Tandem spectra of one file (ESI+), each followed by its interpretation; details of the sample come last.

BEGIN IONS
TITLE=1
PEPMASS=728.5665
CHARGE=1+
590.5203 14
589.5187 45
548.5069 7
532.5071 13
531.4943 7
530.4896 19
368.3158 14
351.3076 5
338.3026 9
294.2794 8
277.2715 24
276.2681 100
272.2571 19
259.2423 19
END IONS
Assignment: C41H78NO9+; most likely C41H77NO9 as [M+H]+. No structure assigned. Confidence 0.97. Retention time: 583 s.
Peak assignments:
- 589.5187 C38H69O4+
- 532.5071 C35H66NO2+
- 368.3158 C22H42NO3+
- 294.2794 C19H36NO+
- 276.2681 C19H34N+
- 272.2571 C16H34NO2+
- 259.2423 C19H31+

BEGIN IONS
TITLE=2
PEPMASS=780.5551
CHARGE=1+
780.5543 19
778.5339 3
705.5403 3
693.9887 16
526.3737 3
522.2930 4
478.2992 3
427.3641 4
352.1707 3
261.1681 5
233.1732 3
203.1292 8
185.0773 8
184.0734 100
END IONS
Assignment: PC 36:5, C44H78NO8P, [M+H]+; phosphatidylcholine by its class-specific fragments. Retention time: 597 s.
Peak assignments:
- 780.5543 precursor
- 184.0734 C5H15NO4P+

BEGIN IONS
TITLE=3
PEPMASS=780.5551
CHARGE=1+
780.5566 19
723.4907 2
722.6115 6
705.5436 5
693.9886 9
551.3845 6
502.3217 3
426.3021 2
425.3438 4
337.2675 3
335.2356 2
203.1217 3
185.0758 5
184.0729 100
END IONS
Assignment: Fragments are those of a phosphatidylcholine. Mass fits PC 36:5, C44H78NO8P, as [M+H]+. Retention time: 598 s.
Peak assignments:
- 780.5566 precursor
- 551.3845 C32H56O5P+
- 184.0729 C5H15NO4P+

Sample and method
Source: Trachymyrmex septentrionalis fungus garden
MS platform: maXis
Material: fungus garden
Method: C18 reversed phase, ESI, maXis Q-TOF
Extract: dichloromethane/methanol
Data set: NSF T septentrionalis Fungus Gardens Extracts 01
